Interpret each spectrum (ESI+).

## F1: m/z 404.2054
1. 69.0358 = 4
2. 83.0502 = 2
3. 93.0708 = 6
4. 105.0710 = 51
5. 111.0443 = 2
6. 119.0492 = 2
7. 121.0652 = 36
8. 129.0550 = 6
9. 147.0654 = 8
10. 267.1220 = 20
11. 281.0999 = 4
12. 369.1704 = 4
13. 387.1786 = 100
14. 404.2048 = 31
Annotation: Likely formula C22H26O6 ([M+NH4]+, ion C22H30NO6+). (p = 0.99). RT 0.5 min.
Structure candidates for C22H26O6 [M+NH4]+, most likely first: Cc1ccc(C2OC3COC(c4ccc(C)cc4)OC3C(C(O)CO)O2)cc1: 0.47; Cc1cccc(C2OC3COC(c4cccc(C)c4)OC3C(C(O)CO)O2)c1: 0.06; Cc1ccccc1C1OC2COC(c3ccccc3C)OC2C(C(O)CO)O1: 0.05; Cc1ccc(C2OCC(C3OC(c4ccc(C)cc4)OC3C(O)CO)O2)cc1: 0.04; something else: 0.38
Peaks: 93.0708 C7H9+; 105.0710 C8H9+; 121.0652 C8H9O+; 129.0550 C6H9O3+; 147.0654 C6H11O4+; 267.1220 C14H19O5+; 369.1704 C22H25O5+; 387.1786 C22H27O6+; 404.2048 C22H30NO6+ (precursor)

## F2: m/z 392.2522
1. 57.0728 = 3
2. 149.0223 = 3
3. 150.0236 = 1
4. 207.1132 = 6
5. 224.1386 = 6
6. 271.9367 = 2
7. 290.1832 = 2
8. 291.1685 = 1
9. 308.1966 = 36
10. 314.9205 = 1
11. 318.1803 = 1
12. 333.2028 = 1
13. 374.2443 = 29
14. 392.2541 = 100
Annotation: Likely formula C21H33N3O4 ([M+H]+, ion C21H34N3O4+). (p = 0.97). RT 0.7 min.
Structure candidates for C21H33N3O4 [M+H]+, most likely first: CC(C)(C)C(=O)Nc1cc(NC(=O)C(C)(C)C)c(O)c(NC(=O)C(C)(C)C)c1 (in silico): 0.04; CC(C)CC(=O)Nc1cc(NC(=O)CC(C)C)c(O)c(NC(=O)CC(C)C)c1 (in silico): 0.04; CCCCC(=O)Nc1cc(NC(=O)CCCC)c(O)c(NC(=O)CCCC)c1 (in silico): 0.03; something else: 0.89
Peaks: 207.1132 C11H15N2O2+; 224.1386 C11H18N3O2+; 308.1966 C16H26N3O3+; 374.2443 C21H32N3O3+; 392.2541 C21H34N3O4+ (precursor)

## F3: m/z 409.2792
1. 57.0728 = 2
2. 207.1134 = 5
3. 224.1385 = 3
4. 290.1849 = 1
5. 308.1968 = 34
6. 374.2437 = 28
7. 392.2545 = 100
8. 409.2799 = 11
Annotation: Best ion formula, uncertain: C21H37N4O4+. (p = 0.89). RT 0.7 min.
Peaks: 207.1134 C11H15N2O2+; 308.1968 C16H26N3O3+; 374.2437 C21H32N3O3+; 392.2545 C21H34N3O4+; 409.2799 C21H37N4O4+ (precursor)

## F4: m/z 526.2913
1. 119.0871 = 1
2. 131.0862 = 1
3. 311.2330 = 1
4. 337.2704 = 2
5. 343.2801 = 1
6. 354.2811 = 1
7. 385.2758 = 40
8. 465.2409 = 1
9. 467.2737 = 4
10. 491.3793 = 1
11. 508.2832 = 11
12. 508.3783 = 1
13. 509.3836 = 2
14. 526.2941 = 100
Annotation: Level 3: LPE 22:6 | C27H44NO7P | [M+H]+. RT 1.2 min.
Peaks: 385.2758 C25H37O3+; 508.2832 C27H43NO6P+; 526.2941 C27H45NO7P+ (precursor)

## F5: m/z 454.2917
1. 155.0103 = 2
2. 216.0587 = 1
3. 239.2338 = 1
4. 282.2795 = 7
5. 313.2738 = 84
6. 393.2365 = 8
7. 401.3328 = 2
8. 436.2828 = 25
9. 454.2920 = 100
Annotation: Lipid: LPE 16:0 (C21H44NO7P, [M+H]+). RT 1.6 min.
Peaks: 282.2795 C18H36NO+; 313.2738 C19H37O3+; 436.2828 C21H43NO6P+; 454.2920 C21H45NO7P+ (precursor)

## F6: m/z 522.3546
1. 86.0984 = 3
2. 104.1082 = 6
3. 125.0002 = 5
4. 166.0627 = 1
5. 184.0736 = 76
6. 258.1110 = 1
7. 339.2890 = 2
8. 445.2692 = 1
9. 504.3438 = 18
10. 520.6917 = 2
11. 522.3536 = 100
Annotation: Lipid: LPC 18:1 (C26H52NO7P, [M+H]+). RT 1.6 min.
Peaks: 104.1082 C5H14NO+; 125.0002 C2H6O4P+; 184.0736 C5H15NO4P+; 504.3438 C26H51NO6P+; 522.3536 C26H53NO7P+ (precursor)

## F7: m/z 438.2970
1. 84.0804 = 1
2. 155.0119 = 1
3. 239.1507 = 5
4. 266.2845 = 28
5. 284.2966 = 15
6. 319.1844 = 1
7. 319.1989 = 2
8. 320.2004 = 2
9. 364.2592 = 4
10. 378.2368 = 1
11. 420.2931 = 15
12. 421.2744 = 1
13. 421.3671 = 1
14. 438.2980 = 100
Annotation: Lipid LPE O-16:1 (C21H44NO6P, [M+H]+); chains and positions are not fixed. (p = 0.91). RT 2.0 min.
Peaks: 266.2845 C18H36N+; 284.2966 C18H38NO+; 320.2004 C15H31NO4P+; 438.2980 C21H45NO6P+ (precursor)

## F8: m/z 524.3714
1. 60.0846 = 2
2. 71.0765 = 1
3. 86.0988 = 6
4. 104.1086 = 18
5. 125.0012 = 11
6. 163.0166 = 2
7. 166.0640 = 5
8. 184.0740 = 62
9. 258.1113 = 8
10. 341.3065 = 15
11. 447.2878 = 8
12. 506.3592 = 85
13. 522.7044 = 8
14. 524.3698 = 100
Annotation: Lipid: LPC 18:0 (C26H54NO7P, [M+H]+). RT 2.4 min.
Peaks: 166.0640 C5H13NO3P+; 184.0740 C5H15NO4P+; 341.3065 C21H41O3+; 447.2878 C23H44O6P+; 506.3592 C26H53NO6P+; 524.3698 C26H55NO7P+ (precursor)

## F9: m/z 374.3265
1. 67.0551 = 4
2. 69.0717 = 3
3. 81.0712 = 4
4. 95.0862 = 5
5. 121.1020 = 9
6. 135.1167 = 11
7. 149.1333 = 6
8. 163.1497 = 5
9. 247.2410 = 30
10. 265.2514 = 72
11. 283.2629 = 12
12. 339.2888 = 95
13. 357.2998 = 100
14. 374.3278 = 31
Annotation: Lipid MG 18:1 (C21H40O4, [M+NH4]+); chains and positions are not fixed. (p = 0.91). RT 2.9 min.
Peaks: 95.0862 C7H11+; 121.1020 C9H13+; 135.1167 C10H15+; 149.1333 C11H17+; 247.2410 C18H31+; 265.2514 C18H33O+; 283.2629 C18H35O2+; 339.2888 C21H39O3+; 357.2998 C21H41O4+; 374.3278 C21H44NO4+ (precursor)

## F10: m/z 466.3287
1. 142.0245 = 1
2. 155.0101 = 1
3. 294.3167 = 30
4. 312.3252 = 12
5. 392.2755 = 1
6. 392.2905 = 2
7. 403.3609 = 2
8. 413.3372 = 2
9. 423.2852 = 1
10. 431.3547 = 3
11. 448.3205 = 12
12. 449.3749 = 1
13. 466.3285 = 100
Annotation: Likely formula C23H48NO6P ([M+H]+, ion C23H49NO6P+). Likely class: Glycerophospholipids. (p = 0.97). RT 2.9 min.
Peaks: 294.3167 C20H40N+; 312.3252 C20H42NO+; 448.3205 C23H47NO5P+; 466.3285 C23H49NO6P+ (precursor)

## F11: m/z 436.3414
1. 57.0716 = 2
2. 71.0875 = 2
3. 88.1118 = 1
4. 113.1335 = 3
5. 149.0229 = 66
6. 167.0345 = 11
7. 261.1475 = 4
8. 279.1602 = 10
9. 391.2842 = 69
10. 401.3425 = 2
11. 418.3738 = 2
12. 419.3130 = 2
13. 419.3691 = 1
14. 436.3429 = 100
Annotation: Likely formula C26H42O4 ([M+NH4]+, ion C26H46NO4+). Likely class: Benzene and substituted derivatives. (p = 0.94). RT 3.4 min.
Peaks: 113.1335 C8H17+; 149.0229 C8H5O3+; 167.0345 C8H7O4+; 279.1602 C16H23O4+; 391.2842 C24H39O4+; 436.3429 C26H46NO4+ (precursor)

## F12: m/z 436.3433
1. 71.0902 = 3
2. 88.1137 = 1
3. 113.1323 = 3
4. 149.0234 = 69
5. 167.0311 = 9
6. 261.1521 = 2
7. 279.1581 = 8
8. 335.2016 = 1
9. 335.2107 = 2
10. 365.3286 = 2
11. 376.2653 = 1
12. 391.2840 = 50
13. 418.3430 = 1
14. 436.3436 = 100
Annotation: Likely formula C26H42O4 ([M+NH4]+, ion C26H46NO4+). Likely class: Benzene and substituted derivatives. (p = 0.94). RT 3.9 min.
Peaks: 149.0234 C8H5O3+; 279.1581 C16H23O4+; 391.2840 C24H39O4+; 436.3436 C26H46NO4+ (precursor)

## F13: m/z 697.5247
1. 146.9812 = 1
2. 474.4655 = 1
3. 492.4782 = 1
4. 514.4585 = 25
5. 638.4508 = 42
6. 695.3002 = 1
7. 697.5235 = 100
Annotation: Lipid SM 32:1;O2 (C37H75N2O6P, [M+Na]+); chains and positions are not fixed. (p = 0.96). RT 5.1 min.
Peaks: 514.4585 C32H61NNaO2+; 638.4508 C34H66NNaO6P+; 697.5235 C37H75N2NaO6P+ (precursor)

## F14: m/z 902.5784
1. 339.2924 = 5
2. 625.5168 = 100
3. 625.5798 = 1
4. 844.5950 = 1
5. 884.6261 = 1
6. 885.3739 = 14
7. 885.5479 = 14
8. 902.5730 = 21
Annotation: Likely formula C47H81O13P ([M+NH4]+, ion C47H85NO13P+). Likely class: Glycerophospholipids. (p = 0.99). RT 5.3 min.
Peaks: 885.5479 C47H82O13P+; 902.5730 C47H85NO13P+ (precursor)

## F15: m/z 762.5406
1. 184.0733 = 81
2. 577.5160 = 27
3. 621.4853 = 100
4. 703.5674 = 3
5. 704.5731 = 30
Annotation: Level 3: PC O-36:7 | C44H76NO7P | [M+H]+. RT 5.7 min.
Peaks: 184.0733 C5H15NO4P+

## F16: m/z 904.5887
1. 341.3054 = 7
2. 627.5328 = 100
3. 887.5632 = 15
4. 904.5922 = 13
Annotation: Likely formula C47H83O13P ([M+NH4]+, ion C47H87NO13P+). Likely class: Glycerophospholipids. (p = 0.99). RT 5.8 min.
Peaks: 341.3054 C21H41O3+; 627.5328 C41H71O4+; 887.5632 C47H84O13P+; 904.5922 C47H87NO13P+ (precursor)

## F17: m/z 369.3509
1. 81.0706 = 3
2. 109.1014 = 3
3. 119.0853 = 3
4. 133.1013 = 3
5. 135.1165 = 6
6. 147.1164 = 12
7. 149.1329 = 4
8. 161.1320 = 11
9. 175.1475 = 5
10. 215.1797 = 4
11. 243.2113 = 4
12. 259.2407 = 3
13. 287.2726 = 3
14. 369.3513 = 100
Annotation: The ion is C27H45+. (p = 1.00). RT 6.0 min.
Peaks: 81.0706 C6H9+; 109.1014 C8H13+; 119.0853 C9H11+; 133.1013 C10H13+; 135.1165 C10H15+; 147.1164 C11H15+; 149.1329 C11H17+; 161.1320 C12H17+; 175.1475 C13H19+; 215.1797 C16H23+; 243.2113 C18H27+; 287.2726 C21H35+; 369.3513 C27H45+ (precursor)

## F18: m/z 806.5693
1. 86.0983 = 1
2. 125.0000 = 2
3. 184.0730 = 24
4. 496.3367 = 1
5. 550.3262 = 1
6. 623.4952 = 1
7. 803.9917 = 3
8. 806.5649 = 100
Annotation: PC 38:6, C46H80NO8P, [M+H]+; phosphatidylcholine by its class-specific fragments. RT 6.0 min.
Peaks: 125.0000 C2H6O4P+; 184.0730 C5H15NO4P+; 806.5649 C46H81NO8P+ (precursor)

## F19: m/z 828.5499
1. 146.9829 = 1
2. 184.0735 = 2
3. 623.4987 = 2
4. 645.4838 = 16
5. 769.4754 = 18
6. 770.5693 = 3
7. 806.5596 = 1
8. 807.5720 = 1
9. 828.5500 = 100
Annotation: Likely formula C46H80NO8P ([M+Na]+, ion C46H80NNaO8P+). Likely class: Glycerophospholipids. (p = 0.92). RT 6.1 min.
Peaks: 769.4754 C43H71NaO8P+; 828.5500 C46H80NNaO8P+ (precursor)

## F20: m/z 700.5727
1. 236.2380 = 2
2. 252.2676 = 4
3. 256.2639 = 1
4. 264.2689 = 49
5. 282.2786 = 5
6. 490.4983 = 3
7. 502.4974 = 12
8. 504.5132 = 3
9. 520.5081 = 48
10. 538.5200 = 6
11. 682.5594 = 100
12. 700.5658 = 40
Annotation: HexCer 18:1;O2/16:0, C40H77NO8, [M+H]+; hexosylceramide by its class-specific fragments. RT 6.2 min.
Peaks: 264.2689 C18H34N+; 282.2786 C18H36NO+; 502.4974 C34H64NO+; 520.5081 C34H66NO2+; 538.5200 C34H68NO3+; 682.5594 C40H76NO7+; 700.5658 C40H78NO8+ (precursor)

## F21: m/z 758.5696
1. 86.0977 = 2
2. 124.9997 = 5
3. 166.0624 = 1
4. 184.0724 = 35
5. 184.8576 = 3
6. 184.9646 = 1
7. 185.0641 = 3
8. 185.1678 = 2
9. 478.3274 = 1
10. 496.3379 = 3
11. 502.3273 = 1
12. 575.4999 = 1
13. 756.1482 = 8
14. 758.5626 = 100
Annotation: [M+H]+ of PC 34:2, C42H80NO8P (rule-based lipid annotation). Only the total of carbons and double bonds is known. RT 6.2 min.
Peaks: 124.9997 C2H6O4P+; 184.0724 C9H12O4+•; 496.3379 C24H51NO7P+; 502.3273 C26H49NO6P+; 758.5626 C42H81NO8P+ (precursor)

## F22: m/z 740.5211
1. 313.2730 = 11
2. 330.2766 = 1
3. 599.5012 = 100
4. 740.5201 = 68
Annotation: The ion is C41H75NO8P+. Likely class: Glycerophospholipids. (p = 1.00). RT 6.4 min.
Peaks: 313.2730 C19H37O3+; 599.5012 C39H67O4+; 740.5201 C41H75NO8P+ (precursor)

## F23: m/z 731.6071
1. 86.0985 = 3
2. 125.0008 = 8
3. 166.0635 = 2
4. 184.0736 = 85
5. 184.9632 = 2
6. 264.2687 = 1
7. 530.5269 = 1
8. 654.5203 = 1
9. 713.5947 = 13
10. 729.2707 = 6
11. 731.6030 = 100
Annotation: Fragments are those of a sphingomyelin. Mass fits SM 36:1;O2, C41H83N2O6P, as [M+H]+. RT 6.5 min.
Peaks: 125.0008 C2H6O4P+; 184.0736 C5H15NO4P+; 713.5947 C41H82N2O5P+; 731.6030 C41H84N2O6P+ (precursor)

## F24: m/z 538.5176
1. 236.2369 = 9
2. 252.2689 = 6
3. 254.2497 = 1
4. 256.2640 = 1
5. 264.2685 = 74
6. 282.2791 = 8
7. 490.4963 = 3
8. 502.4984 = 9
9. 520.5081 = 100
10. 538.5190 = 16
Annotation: Fragments are those of a ceramide. Mass fits Cer 18:1;O2/16:0, C34H67NO3, as [M+H]+. RT 6.8 min.
Peaks: 236.2369 C16H30N+; 252.2689 C17H34N+; 264.2685 C18H34N+; 282.2791 C18H36NO+; 502.4984 C34H64NO+; 520.5081 C34H66NO2+; 538.5190 C34H68NO3+ (precursor)

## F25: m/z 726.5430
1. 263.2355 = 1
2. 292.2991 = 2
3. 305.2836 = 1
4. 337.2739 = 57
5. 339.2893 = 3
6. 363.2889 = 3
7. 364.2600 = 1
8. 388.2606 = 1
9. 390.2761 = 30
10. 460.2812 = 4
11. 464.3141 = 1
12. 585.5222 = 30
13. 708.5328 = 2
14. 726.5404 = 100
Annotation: Lipid PE O-36:4 (C41H76NO7P, [M+H]+); chains and positions are not fixed. (p = 0.99). RT 6.8 min.
Peaks: 337.2739 C21H37O3+; 339.2893 C21H39O3+; 363.2889 C23H39O3+; 390.2761 C20H41NO4P+; 460.2812 C23H43NO6P+; 585.5222 C39H69O3+; 726.5404 C41H77NO7P+ (precursor)

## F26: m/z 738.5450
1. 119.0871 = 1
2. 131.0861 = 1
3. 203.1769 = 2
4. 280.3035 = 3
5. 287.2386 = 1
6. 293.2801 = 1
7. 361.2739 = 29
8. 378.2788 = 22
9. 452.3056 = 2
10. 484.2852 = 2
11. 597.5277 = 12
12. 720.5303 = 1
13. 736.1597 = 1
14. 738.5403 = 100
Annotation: Likely formula C42H76NO7P ([M+H]+, ion C42H77NO7P+). Likely class: Glycerophospholipids. (p = 0.99). RT 6.9 min.
Peaks: 361.2739 C23H37O3+; 484.2852 C25H43NO6P+; 597.5277 C40H69O3+; 738.5403 C42H77NO7P+ (precursor)

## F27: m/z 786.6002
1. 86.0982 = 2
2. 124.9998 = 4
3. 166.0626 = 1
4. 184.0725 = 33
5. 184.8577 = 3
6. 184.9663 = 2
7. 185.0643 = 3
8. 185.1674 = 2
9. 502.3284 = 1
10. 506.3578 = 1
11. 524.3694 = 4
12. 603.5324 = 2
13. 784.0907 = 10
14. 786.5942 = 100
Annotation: [M+H]+ of PC 36:2, C44H84NO8P (rule-based lipid annotation). RT 6.9 min.
Peaks: 124.9998 C2H6O4P+; 184.0725 C5H15NO4P+; 502.3284 C26H49NO6P+; 524.3694 C26H55NO7P+; 603.5324 C39H71O4+; 786.5942 C44H85NO8P+ (precursor)

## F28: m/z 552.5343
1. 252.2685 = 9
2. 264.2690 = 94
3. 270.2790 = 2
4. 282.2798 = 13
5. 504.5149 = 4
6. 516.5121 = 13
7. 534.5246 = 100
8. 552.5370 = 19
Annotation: Lipid: Cer 18:1;O2/17:0 (C35H69NO3, [M+H]+). RT 7.0 min.
Peaks: 252.2685 C17H34N+; 264.2690 C18H34N+; 282.2798 C18H36NO+; 516.5121 C35H66NO+; 534.5246 C35H68NO2+; 552.5370 C35H70NO3+ (precursor)

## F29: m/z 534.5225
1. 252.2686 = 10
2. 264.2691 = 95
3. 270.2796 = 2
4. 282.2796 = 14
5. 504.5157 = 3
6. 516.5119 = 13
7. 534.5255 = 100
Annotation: The ion is C35H68NO2+. (p = 1.00). RT 7.1 min.
Peaks: 252.2686 C17H34N+; 264.2691 C18H34N+; 282.2796 C18H36NO+; 516.5119 C35H66NO+; 534.5255 C35H68NO2+ (precursor)

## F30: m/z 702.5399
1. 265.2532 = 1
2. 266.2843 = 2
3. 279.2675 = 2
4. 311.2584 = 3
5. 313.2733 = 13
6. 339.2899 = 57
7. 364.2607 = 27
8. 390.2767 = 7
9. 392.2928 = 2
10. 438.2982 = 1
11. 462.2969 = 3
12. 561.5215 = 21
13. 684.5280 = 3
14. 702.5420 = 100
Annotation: Likely formula C39H76NO7P ([M+H]+, ion C39H77NO7P+). Likely class: Glycerophospholipids. (p = 1.00). RT 7.2 min.
Peaks: 266.2843 C18H36N+; 279.2675 C19H35O+; 311.2584 C19H35O3+; 313.2733 C19H37O3+; 339.2899 C21H39O3+; 364.2607 C18H39NO4P+; 390.2767 C20H41NO4P+; 462.2969 C23H45NO6P+; 561.5215 C37H69O3+; 702.5420 C39H77NO7P+ (precursor)

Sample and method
This injection: run type: pooled QC
Title: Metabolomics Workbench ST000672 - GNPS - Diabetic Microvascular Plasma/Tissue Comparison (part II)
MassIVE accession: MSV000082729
